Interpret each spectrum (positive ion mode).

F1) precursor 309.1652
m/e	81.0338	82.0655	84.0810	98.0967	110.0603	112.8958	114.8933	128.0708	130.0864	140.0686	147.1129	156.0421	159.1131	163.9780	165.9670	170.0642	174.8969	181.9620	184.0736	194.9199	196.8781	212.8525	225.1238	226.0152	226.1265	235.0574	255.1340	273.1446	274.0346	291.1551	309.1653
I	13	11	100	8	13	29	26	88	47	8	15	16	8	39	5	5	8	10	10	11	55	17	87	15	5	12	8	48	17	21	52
ann	C5H5O+	C5H8N+	C5H10N+	C6H12N+	C6H8NO+	-	-	C6H10NO2+	C6H12NO2+	-	C6H15N2O2+	-	C7H15N2O2+	-	-	-	-	-	-	-	-	-	C11H17N2O3+ (loss of CH8O4)	-	-	-	C12H19N2O4+ (loss of 3 H2O)	C12H21N2O5+ (loss of 2 H2O)	-	C12H23N2O6+ (loss of H2O)	C12H25N2O7+ precursor
Interpretation: [M+H]+ of C12H24N2O7. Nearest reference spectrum fructosyl-lysine, NC(CCCCNCC(=O)C(O)C(O)C(O)CO)C(=O)O; the fit is partial, so an isomer is as likely. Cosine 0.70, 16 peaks. tR 0.2 min.

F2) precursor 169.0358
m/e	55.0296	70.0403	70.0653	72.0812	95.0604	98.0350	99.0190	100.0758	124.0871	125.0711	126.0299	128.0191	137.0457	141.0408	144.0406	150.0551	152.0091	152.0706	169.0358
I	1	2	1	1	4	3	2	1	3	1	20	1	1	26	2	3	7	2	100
ann	-	-	-	-	-	C3H4N3O+ (loss of C2HNO2)	C3H3N2O2+ (loss of C2H2N2O)	-	-	-	C4H4N3O2+ (loss of HNCO)	-	-	C4H5N4O2+ (loss of CO)	-	-	-	-	C5H5N4O3+ precursor
Interpretation: [M+H]+ of C5H4N4O3. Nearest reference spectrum Uric acid, O=c1[nH]c(=O)c2[nH]c(=O)[nH]c2[nH]1; the fit is partial, so an isomer is as likely. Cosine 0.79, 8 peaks. tR 0.3 min.

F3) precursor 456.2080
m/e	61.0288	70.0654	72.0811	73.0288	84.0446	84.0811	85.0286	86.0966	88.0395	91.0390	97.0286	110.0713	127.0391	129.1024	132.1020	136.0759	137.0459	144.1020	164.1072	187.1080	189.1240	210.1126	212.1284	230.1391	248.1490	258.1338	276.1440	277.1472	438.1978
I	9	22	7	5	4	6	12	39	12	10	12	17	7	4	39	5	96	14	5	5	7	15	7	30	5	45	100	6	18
ann	C2H5O2+	C4H8N+	C4H10N+	C3H5O2+	C4H6NO+	C5H10N+	C4H5O2+	C5H12N+	C3H6NO2+	C3H7O3+	C5H5O2+	-	C6H7O3+	-	C6H14NO2+	C8H10NO+	-	C7H14NO2+	C10H14NO+	-	-	C11H16NO3+	C11H18NO3+	C11H20NO4+	C11H22NO5+	C12H20NO5+	C12H22NO6+	-	C18H32NO11+ (loss of H2O)
Interpretation: Likely formula C18H33NO12 ([M+H]+, ion C18H34NO12+). tR 0.4 min.
Ranked candidates for C18H33NO12 [M+H]+: CC(C)CC(NCC1(O)OC(CO)C(OC2OC(CO)C(O)C(O)C2O)C1O)C(=O)O, p=10%; CC(C)CC(NCC1(O)OCC(O)C(OC2OC(CO)C(O)C(O)C2O)C1O)C(=O)O, p=8%; other, p=82%

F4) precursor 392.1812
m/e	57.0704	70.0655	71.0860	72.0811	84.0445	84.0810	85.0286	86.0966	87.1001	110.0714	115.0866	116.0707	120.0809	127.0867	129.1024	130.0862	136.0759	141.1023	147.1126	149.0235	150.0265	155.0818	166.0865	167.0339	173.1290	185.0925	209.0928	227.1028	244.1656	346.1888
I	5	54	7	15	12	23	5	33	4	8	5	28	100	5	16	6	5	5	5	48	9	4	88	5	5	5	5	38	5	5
ann	C4H9+	C4H8N+	C5H11+	C4H10N+	C4H6NO+	C5H10N+	C4H5O2+	C5H12N+	-	C5H8N3+	C5H11N2O+	C5H10NO2+	C8H10N+	C6H11N2O+	C6H13N2O+	C6H12NO2+	C8H10NO+	C7H13N2O+	C6H15N2O2+	C8H5O3+	-	C7H11N2O2+	C9H12NO2+	C8H7O4+	C8H17N2O2+	C8H13N2O3+	C10H13N2O3+	C10H15N2O4+	C11H22N3O3+	-
Interpretation: Likely formula C19H25N3O6 ([M+H]+, ion C19H26N3O6+). tR 0.5 min.
Ranked candidates for C19H25N3O6 [M+H]+: Glu-Phe-Pro, NC(CCC(=O)O)C(=O)NC(Cc1ccccc1)C(=O)N1CCCC1C(=O)O, p=10%; other, p=90%

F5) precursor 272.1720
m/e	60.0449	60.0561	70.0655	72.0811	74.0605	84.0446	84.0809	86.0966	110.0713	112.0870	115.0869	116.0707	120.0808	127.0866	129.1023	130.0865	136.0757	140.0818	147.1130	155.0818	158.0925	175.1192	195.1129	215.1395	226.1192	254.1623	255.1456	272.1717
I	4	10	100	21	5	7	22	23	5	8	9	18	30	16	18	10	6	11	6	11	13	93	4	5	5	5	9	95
ann	-	-	C4H8N+	C4H10N+	-	C4H6NO+	C5H10N+	C5H12N+	C5H8N3+	C5H10N3+	C5H11N2O+	C5H10NO2+	C8H10N+	C6H11N2O+	C6H13N2O+	C6H12NO2+	-	C6H10N3O+	C6H15N2O2+	-	C6H12N3O2+	C6H15N4O2+ (loss of C5H7NO)	C10H15N2O2+ (loss of CH7N3O)	-	-	C11H20N5O2+ (loss of H2O)	C11H19N4O3+ (loss of NH3)	C11H22N5O3+ precursor
Interpretation: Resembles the [M+H]+ spectrum of isoleucylarginine (CCC(C)C(N)C(=O)NC(CCCN=C(N)N)C(=O)O, m/z 288.2030); the precursor differs by -CH4. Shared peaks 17, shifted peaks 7. So [M+H]+ of C11H21N5O3. The link is tentative. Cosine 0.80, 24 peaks. tR 0.5 min.

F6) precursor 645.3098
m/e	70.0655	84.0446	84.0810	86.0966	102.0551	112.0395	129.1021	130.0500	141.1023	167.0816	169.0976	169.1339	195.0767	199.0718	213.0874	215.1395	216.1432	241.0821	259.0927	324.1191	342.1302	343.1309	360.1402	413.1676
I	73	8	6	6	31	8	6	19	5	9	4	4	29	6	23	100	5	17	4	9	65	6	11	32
ann	C4H8N+	C4H6NO+	C5H10N+	C5H12N+	C4H8NO2+	C5H6NO2+	C6H13N2O+	C5H8NO3+	C7H13N2O+	C8H11N2O2+	C8H13N2O2+	C9H17N2O+	C9H11N2O3+	C8H11N2O4+	C9H13N2O4+	C10H19N2O3+	-	C10H13N2O5+	C10H15N2O6+	C14H18N3O6+	C14H20N3O7+	-	C14H22N3O8+	-
Interpretation: Likely formula C27H44N6O12 ([M+H]+, ion C27H45N6O12+). Likely class: Polypeptides. tR 2.3 min.

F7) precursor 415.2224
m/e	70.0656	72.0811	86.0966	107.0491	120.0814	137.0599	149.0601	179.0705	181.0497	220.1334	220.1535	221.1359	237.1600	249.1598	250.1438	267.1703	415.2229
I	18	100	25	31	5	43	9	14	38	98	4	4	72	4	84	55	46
ann	C4H8N+	C4H10N+	C5H12N+	C7H7O+	C8H10N+	C8H9O2+	C9H9O2+	C10H11O3+	C9H9O4+	C13H18NO2+	C10H22NO4+	-	C13H21N2O2+	C14H21N2O2+	C14H20NO3+	C14H23N2O3+	C23H31N2O5+ precursor
Interpretation: Likely formula C23H30N2O5 ([M+H]+, ion C23H31N2O5+). Likely class: Phenols. tR 3.3 min.
Ranked candidates for C23H30N2O5 [M+H]+: COc1cc(CCC(=O)NCCCCNC(=O)CCc2ccc(O)cc2)ccc1O (in silico), p=21%; other, p=79%

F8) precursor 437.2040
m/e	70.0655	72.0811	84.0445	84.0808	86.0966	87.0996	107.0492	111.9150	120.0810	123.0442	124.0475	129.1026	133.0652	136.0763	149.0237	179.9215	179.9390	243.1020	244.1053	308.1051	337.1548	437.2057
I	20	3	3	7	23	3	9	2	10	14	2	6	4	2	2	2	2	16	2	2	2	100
ann	C4H8N+	C4H10N+	C4H6NO+	C5H10N+	C5H12N+	-	C7H7O+	-	C8H10N+	C7H7O2+	-	C6H13N2O+	C9H9O+	C8H10NO+	C8H5O3+	-	-	C15H15O3+	-	-	C20H21N2O3+	C23H30N2NaO5+ precursor
Interpretation: Likely formula C23H30N2O5 ([M+Na]+, ion C23H30N2NaO5+). Likely class: Phenols. Another ion of the same compound would help confirm this. tR 3.3 min.

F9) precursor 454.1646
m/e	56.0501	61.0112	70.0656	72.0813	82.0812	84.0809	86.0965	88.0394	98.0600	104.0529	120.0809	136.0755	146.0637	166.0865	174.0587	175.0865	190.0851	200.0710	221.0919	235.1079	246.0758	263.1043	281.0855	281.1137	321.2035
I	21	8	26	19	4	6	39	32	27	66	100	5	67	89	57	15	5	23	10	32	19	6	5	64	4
ann	C3H6N+	C2H5S+	C4H8N+	C4H10N+	-	C5H10N+	C5H12N+	C3H6NO2+	C5H8NO+	C4H10NS+	C8H10N+	C8H10NO+	C6H12NOS+	C9H12NO2+	C7H12NO2S+	C10H11N2O+	-	-	C11H13N2O3+	C12H15N2O3+	-	-	C14H17O4S+	C13H17N2O5+	-
Interpretation: Likely formula C20H27N3O7S ([M+H]+, ion C20H28N3O7S+). tR 3.4 min.
Ranked candidates for C20H27N3O7S [M+H]+: CSCCC(NC(C)=O)C(=O)NC(CC(=O)O)C(=O)NC(Cc1ccccc1)C(=O)O (in silico), p=23%; other, p=77%

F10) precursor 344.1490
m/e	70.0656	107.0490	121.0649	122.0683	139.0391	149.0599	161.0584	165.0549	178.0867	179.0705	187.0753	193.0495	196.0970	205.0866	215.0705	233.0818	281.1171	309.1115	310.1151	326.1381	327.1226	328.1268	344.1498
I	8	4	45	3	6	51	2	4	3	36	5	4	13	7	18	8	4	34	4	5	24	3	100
ann	-	C7H7O+	C8H9O+	-	C7H7O3+	C9H9O2+	-	C9H9O3+	C10H12NO2+	C10H11O3+	C12H11O2+	C10H9O4+	C10H14NO3+	C12H13O3+	C13H11O3+	C13H13O4+	C18H17O3+ (loss of CH5NO2)	C19H17O4+ (loss of H2O + NH3)	-	C19H20NO4+ (loss of H2O)	C19H19O5+ (loss of NH3)	-	C19H22NO5+ precursor
Interpretation: The ion is C19H22NO5+. tR 3.6 min.

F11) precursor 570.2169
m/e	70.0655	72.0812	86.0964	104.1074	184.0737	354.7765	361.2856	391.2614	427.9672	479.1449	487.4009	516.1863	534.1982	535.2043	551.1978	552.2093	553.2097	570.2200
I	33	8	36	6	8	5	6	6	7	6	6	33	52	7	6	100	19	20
ann	C4H8N+	C4H10N+	C5H12N+	C5H14NO+	-	-	-	-	-	-	-	C26H30NO10+ (loss of 3 H2O)	C26H32NO11+ (loss of 2 H2O)	-	-	C26H34NO12+ (loss of H2O)	-	C26H36NO13+ precursor
Interpretation: Formula C26H35NO13 ([M+H]+), rings plus double bonds: 10. No structure assigned. tR 3.8 min.

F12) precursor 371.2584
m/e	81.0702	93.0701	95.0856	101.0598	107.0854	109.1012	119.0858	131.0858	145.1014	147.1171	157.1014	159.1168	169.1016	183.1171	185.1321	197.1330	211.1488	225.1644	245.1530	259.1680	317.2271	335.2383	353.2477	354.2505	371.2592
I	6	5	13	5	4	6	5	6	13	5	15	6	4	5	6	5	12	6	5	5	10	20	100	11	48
ann	C6H9+	C7H9+	C7H11+	-	C8H11+	C8H13+	C9H11+	C10H11+	C11H13+	C11H15+	C12H13+	C12H15+	-	C14H15+	C14H17+	C15H17+	C16H19+	C17H21+	C16H21O2+	-	C24H29+ (loss of 3 H2O)	C24H31O+ (loss of 2 H2O)	C24H33O2+ (loss of H2O)	-	C24H35O3+ precursor
Interpretation: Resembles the [M+H-H2O]+ spectrum of 12-Ketolithocholic acid (CC(CCC(=O)O)C1CCC2C3CCC4CC(O)CCC4(C)C3CC(=O)C12C, m/z 373.2737); the precursor differs by -H2. 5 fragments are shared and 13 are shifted. That gives C24H35O3+. The link is tentative. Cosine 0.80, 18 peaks. tR 3.9 min.

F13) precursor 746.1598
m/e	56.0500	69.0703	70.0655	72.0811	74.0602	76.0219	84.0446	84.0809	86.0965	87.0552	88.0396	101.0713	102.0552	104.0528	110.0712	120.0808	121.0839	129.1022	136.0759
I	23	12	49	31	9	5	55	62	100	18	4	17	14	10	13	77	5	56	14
ann	C3H6N+	C5H9+	C4H8N+	C4H10N+	C3H8NO+	C2H6NS+	C4H6NO+	C5H10N+	C5H12N+	C3H7N2O+	C3H6NO2+	C4H9N2O+	C4H8NO2+	C4H10NS+	C5H8N3+	C8H10N+	-	C6H13N2O+	C8H10NO+
Interpretation: Level 4: C22H39N3O21S2 | [M+H]+. tR 4.1 min.

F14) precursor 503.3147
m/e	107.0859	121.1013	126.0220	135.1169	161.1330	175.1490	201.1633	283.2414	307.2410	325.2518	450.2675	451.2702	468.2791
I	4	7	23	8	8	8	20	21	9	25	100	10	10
ann	C8H11+	C9H13+	C2H8NO3S+	C10H15+	C12H17+	C13H19+	C15H21+	-	-	C23H33O+	C25H40NO4S+ (loss of 2 H2O + NH3)	-	C25H42NO5S+ (loss of H2O + NH3)
Interpretation: [M+NH4]+ of C25H43NO6S: CC(CC(=O)NCCS(=O)(=O)O)C1CCC2C3C(O)CC4CC(O)CCC4(C)C3CCC12C, or an isomer much like it. Likely class: Steroids and steroid derivatives. tR 4.1 min.
Ranked candidates for C25H43NO6S [M+NH4]+: CC(CC(=O)NCCS(=O)(=O)O)C1CCC2C3C(O)CC4CC(O)CCC4(C)C3CCC12C, p=41%; CC(CC(=O)NCCS(=O)(=O)O)C1CCC2C1C(C)CC1C2C(O)CC2CC(O)CCC21C, p=12%; CC12CCC(O)CC1CCC1C2CC(O)C2(C)C(CCCC(=O)NCCS(=O)(=O)O)CCC12, p=6%; other, p=41%

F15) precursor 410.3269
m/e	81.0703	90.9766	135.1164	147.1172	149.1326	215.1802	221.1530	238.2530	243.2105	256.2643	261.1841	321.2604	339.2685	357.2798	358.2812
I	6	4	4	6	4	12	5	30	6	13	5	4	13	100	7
ann	C6H9+	-	C10H15+	C11H15+	C11H17+	C16H23+	C14H21O2+	C16H32N+	-	C16H34NO+	-	-	C24H35O+ (loss of H9NO3)	C24H37O2+ (loss of 2 H2O + NH3)	-
Interpretation: The ion is C24H44NO4+. Likely class: Steroids and steroid derivatives. tR 5.7 min.

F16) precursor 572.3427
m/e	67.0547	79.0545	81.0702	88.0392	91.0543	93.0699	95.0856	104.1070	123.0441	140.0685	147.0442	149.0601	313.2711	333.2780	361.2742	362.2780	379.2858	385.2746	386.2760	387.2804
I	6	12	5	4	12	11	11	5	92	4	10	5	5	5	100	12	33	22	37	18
ann	C5H7+	C6H7+	C6H9+	-	C7H7+	C7H9+	C7H11+	-	C7H7O2+	-	C9H7O2+	C9H9O2+	-	C22H37O2+	C23H37O3+	-	C23H39O4+	-	-	-
Interpretation: Likely formula C29H46O10 ([M+NH4]+, ion C29H50NO10+). tR 5.9 min.

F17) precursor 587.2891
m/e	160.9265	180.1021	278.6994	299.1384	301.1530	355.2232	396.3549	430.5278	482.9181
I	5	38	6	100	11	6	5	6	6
ann	-	C10H14NO2+	-	C17H19N2O3+	C14H23NO6+•	C18H31N2O5+	-	-	-
Interpretation: Likely formula C33H38N4O6 ([M+H]+, ion C33H39N4O6+). Likely class: Tetrapyrroles and derivatives. tR 6.6 min.
Ranked candidates for C33H38N4O6 [M+H]+: C=CC1=C(C)C(=Cc2[nH]c(Cc3[nH]c(CC4NC(=O)C(C)=C4C=C)c(C)c3CCC(=O)O)c(CCC(=O)O)c2C)NC1=O, p=44%; other, p=56%
